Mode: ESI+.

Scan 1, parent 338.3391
55.0537 0.530 C4H7+, 57.0694 0.743 C4H9+, 67.0538 0.176 C5H7+, 69.0694 1.000 C5H9+, 71.0850 0.454 C5H11+, 81.0693 0.452 C6H9+, 83.0852 0.944 C6H11+, 85.1008 0.229 C6H13+, 95.0853 0.314 C7H11+, 97.1007 0.467 C7H13+, 100.0752 0.227 C5H10NO+, 114.0908 0.191 C6H12NO+, 121.1003 0.176, 135.1161 0.189 C10H15+
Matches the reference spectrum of FA 22:1 amide: C22H43NO, ion [M+H]+. RT = 11.0 min

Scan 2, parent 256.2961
45.0330 0.019, 55.0545 0.011, 57.0694 0.303 C4H9+, 59.0477 0.017, 71.0612 0.012, 71.0852 0.283 C5H11+, 72.0899 0.009, 89.0598 0.021, 142.0523 0.010, 142.1586 0.017 C9H20N+, 144.1733 0.297 C9H22N+, 145.1760 0.038, 256.2974 1.000 C17H38N+ (precursor)
The ion is C17H38N+. RT = 12.9 min

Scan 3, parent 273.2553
69.0694 0.471 C5H9+, 81.0694 1.000 C6H9+, 83.0851 0.185 C6H11+, 93.0697 0.458 C7H9+, 95.0852 0.786 C7H11+, 107.0849 0.413 C8H11+, 109.1007 0.350 C8H13+, 121.1005 0.299, 123.1160 0.240 C9H15+, 135.1160 0.240 C10H15+, 137.1314 0.256 C10H17+, 149.1315 0.937 C11H17+, 163.1473 0.246 C12H19+, 189.1628 0.177 C14H21+ (C6H12 lost)
The ion is C20H33+. RT = 10.3 min

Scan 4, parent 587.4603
81.0695 0.208 C6H9+, 95.0851 0.188 C7H11+, 109.1009 0.123 C8H13+, 121.1004 0.135, 135.1160 0.135 C10H15+, 147.1158 0.147 C11H15+, 161.1314 0.318 C12H17+, 173.1313 0.126 C13H17+, 175.1472 0.251 C13H19+, 241.1938 0.374 C18H25+, 259.2037 0.684 C18H27O+, 311.2556 1.000 C19H35O3+, 312.2593 0.198, 333.2393 0.350 C21H33O3+
The ion is C37H63O5+. Likely class: Glycerolipids. RT = 11.2 min

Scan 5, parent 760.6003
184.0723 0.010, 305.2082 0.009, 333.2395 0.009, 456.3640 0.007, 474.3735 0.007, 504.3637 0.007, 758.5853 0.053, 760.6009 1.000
Unknown. RT = 10.7 min

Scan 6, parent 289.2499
69.0695 0.639 C5H9+, 81.0694 1.000 C6H9+, 93.0696 0.524 C7H9+, 95.0851 0.854 C7H11+, 105.0691 0.408 C8H9+, 107.0854 0.355 C8H11+, 109.1007 0.478 C8H13+, 119.0846 0.490 C9H11+, 121.1006 0.383, 145.0998 0.389, 147.1157 0.352 C11H15+, 149.1306 0.352 C11H17+, 159.1158 0.457 C12H15+, 289.2504 0.355 C20H33O+ (precursor)
The ion is C20H33O+. Likely class: Prenol lipids. RT = 11.9 min

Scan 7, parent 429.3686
57.0695 0.130 C4H9+, 71.0850 0.111 C5H11+, 81.0694 0.052 C6H9+, 85.1011 0.059 C6H13+, 163.1101 0.116 C11H15O+, 164.0817 0.103 C10H12O2+•, 165.0898 1.000 C10H13O2+, 166.0932 0.092, 177.0899 0.093 C11H13O2+, 191.1051 0.109 C12H15O2+, 205.1208 0.163 C13H17O2+, 219.1361 0.112 C14H19O2+, 233.1521 0.051 C15H21O2+, 429.3685 0.111 C29H49O2+ (precursor)
The ion is C29H49O2+. Likely class: Prenol lipids. RT = 11.8 min.
Structure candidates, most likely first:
Cc1c(C)c2c(c(C)c1O)C=CC(C)(CCCC(C)CCCC(C)CCCC(C)C)O2 as [M+H]+ (0.12)
Tocopherylquinone, CC1=C(C)C(=O)C(CCC(C)(O)CCCC(C)CCCC(C)CCCC(C)C)=C(C)C1=O as [M+H-H2O]+ (0.09)
Cc1c(C)c2c(c(C)c1O)CCC(C)(CCCC(C)CCCC(C)CCCC(C)(C)O)O2 as [M+H-H2O]+ (0.04)
13-hydroxy-alpha-tocopherol, Cc1c(C)c2c(c(C)c1O)CCC(C)(CCCC(C)CCCC(C)CCCC(C)CO)O2 as [M+H-H2O]+ (0.03)
none of these (0.72)

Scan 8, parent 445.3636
55.0536 0.176 C4H7+, 57.0693 0.399 C4H9+, 69.0694 0.673 C5H9+, 71.0850 0.309 C5H11+, 81.0693 0.383 C6H9+, 83.0850 0.542 C6H11+, 95.0853 0.307 C7H11+, 97.1006 0.291 C7H13+, 111.1161 0.200 C8H15+, 139.0744 1.000 C8H11O2+, 163.1472 0.193 C12H19+, 165.0533 0.247 C9H9O3+, 165.0900 0.203 C10H13O2+, 307.2966 0.217 C21H39O+
The ion is C29H49O3+. RT = 11.4 min

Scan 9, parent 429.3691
57.0693 0.135 C4H9+, 71.0848 0.073 C5H11+, 85.1011 0.060 C6H13+, 95.0855 0.060 C7H11+, 149.0953 0.070 C10H13O+, 163.1103 0.121 C11H15O+, 164.0820 0.099, 165.0898 1.000 C10H13O2+, 166.0939 0.126, 177.0898 0.107 C11H13O2+, 191.1052 0.145 C12H15O2+, 205.1215 0.162 C13H17O2+, 219.1361 0.097 C14H19O2+, 429.3694 0.088 C29H49O2+ (precursor)
The ion is C29H49O2+. RT = 11.9 min

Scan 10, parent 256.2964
45.0330 0.019, 57.0692 0.271 C4H9+, 58.0722 0.026, 71.0849 0.291 C5H11+, 80.9472 0.018, 87.0451 0.022, 89.0579 0.012, 142.1577 0.015 C9H20N+, 144.1734 0.356 C9H22N+, 145.1777 0.033, 256.2980 1.000 C17H38N+ (precursor)
The ion is C17H38N+. RT = 14.5 min

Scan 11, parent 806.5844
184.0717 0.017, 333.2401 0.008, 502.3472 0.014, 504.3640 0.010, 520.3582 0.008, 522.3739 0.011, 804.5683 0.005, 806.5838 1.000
No confident match or formula. RT = 10.4 min

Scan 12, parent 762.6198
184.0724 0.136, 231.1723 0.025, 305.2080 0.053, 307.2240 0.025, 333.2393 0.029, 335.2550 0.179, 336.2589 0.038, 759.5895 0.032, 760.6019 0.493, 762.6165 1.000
Unknown. RT = 10.9 min

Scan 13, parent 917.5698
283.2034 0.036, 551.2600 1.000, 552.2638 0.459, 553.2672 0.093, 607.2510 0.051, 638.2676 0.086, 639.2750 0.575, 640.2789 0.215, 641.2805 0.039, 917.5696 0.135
Unassigned. RT = 12.7 min

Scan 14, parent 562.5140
81.0695 0.688 C6H9+, 95.0854 0.846 C7H11+, 107.0848 0.354 C8H11+, 109.1005 0.688 C8H13+, 119.0842 0.365 C9H11+, 147.1156 0.377 C11H15+, 149.1314 0.529 C11H17+, 159.1152 0.381 C12H15+, 175.1471 0.365 C13H19+, 177.1620 0.376 C13H21+, 189.1638 0.370, 215.1780 0.518 C16H23+, 271.2390 0.954, 289.2501 1.000 C20H33O+
Ion C36H68NO3+, likely [M+NH4]+ of C36H64O3; structure open. RT = 12.2 min

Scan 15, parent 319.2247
69.0694 1.000 C5H9+, 81.0695 0.500 C6H9+, 91.0534 0.299 C7H7+, 93.0693 0.244 C7H9+, 105.0693 0.297 C8H9+, 107.0848 0.275 C8H11+, 109.1001 0.273 C8H13+, 119.0845 0.272 C9H11+, 131.0846 0.439 C10H11+, 143.0839 0.310 C11H11+, 145.0998 0.418, 157.1003 0.365 C12H13+, 159.1161 0.313 C12H15+, 171.1154 0.261 C13H15+
Ion C20H31O3+, likely [M+H]+ of C20H30O3; structure open. RT = 11.6 min

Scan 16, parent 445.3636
55.0538 0.328 C4H7+, 57.0695 0.563 C4H9+, 69.0694 0.831 C5H9+, 71.0855 0.346 C5H11+, 81.0694 0.422 C6H9+, 83.0853 0.654 C6H11+, 93.0696 0.251 C7H9+, 95.0852 0.260 C7H11+, 97.1009 0.294 C7H13+, 111.1161 0.240 C8H15+, 137.0591 0.271 C8H9O2+, 139.0745 1.000 C8H11O2+, 163.1463 0.243 C12H19+, 165.0532 0.320 C9H9O3+
The ion is C29H49O3+. RT = 11.3 min

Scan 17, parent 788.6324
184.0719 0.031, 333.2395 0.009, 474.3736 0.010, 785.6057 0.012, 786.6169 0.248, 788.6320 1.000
Unassigned. RT = 10.9 min

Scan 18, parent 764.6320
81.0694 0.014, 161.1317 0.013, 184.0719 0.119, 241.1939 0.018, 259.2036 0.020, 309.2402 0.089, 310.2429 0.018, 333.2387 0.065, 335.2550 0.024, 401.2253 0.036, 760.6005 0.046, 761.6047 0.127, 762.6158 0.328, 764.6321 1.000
Unknown. RT = 11.1 min

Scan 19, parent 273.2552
69.0694 0.377 C5H9+, 81.0694 0.878 C6H9+, 93.0695 0.429 C7H9+, 95.0851 0.684 C7H11+, 107.0849 0.361 C8H11+, 109.1005 0.323 C8H13+, 121.1003 0.252, 123.1158 0.181 C9H15+, 135.1158 0.189 C10H15+, 137.1314 0.274 C10H17+, 149.1314 1.000 C11H17+, 161.1311 0.163 C12H17+, 163.1469 0.191 C12H19+, 189.1624 0.159 C14H21+ (C6H12 lost)
The ion is C20H33+. RT = 10.2 min

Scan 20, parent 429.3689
57.0695 0.185 C4H9+, 71.0849 0.181 C5H11+, 81.0695 0.081 C6H9+, 85.1009 0.102 C6H13+, 149.0948 0.080 C10H13O+, 163.1104 0.187 C11H15O+, 165.0901 1.000 C10H13O2+, 166.0933 0.113, 177.0898 0.162 C11H13O2+, 191.1056 0.172 C12H15O2+, 205.1212 0.179 C13H17O2+, 219.1367 0.150 C14H19O2+, 233.1525 0.077 C15H21O2+, 429.3692 0.162 C29H49O2+ (precursor)
The ion is C29H49O2+. RT = 11.5 min

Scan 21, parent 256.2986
45.0324 0.033, 57.0695 0.223 C4H9+, 58.0725 0.016, 71.0853 0.281 C5H11+, 89.0593 0.061, 113.0587 0.013, 142.1584 0.015, 144.1736 0.420 C9H22N+, 145.1772 0.036, 159.1142 0.013, 256.2977 1.000 C17H38N+ (precursor)
The ion is C17H38N+. Likely class: Organonitrogen compounds. RT = 12.4 min

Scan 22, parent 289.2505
55.0541 0.322 C4H7+, 69.0696 0.546 C5H9+, 81.0697 1.000 C6H9+, 93.0698 0.556 C7H9+, 95.0850 0.750 C7H11+, 107.0846 0.461 C8H11+, 109.1010 0.430 C8H13+, 119.0842 0.311 C9H11+, 121.1005 0.599, 123.1158 0.344 C9H15+, 133.1008 0.397, 145.1013 0.365, 149.1310 0.373 C11H17+, 289.2510 0.430 C20H33O+ (precursor)
The ion is C20H33O+. Likely class: Prenol lipids. RT = 12.2 min

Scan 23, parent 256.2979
45.0331 0.029, 57.0694 0.301 C4H9+, 71.0852 0.271 C5H11+, 72.0886 0.017, 89.0582 0.030, 133.0851 0.024, 144.1736 0.382 C9H22N+, 145.1783 0.026, 256.2980 1.000 C17H38N+ (precursor)
The ion is C17H38N+. Likely class: Organonitrogen compounds. RT = 13.0 min

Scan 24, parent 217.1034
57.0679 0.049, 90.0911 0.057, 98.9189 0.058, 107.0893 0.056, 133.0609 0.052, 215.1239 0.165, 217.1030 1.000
Not annotated. RT = 14.1 min

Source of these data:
Listed for the study as a whole: Taonia atomaria, Dictyota dichotoma, Dictyota spiralis, Padina pavonica
Instrument: HR-LCMS q-Tof
Study design: Surface extracts (5 s methanol) and total extracts (24 h methanol) of four brown algae species were profiled by LC-MS. The design allows comparison of surface versus whole-tissue metabolomes across species.
Material: brown alga thallus
Project: 4 seaweed surface and total metabolome Villefranche CMAPO project
Accession: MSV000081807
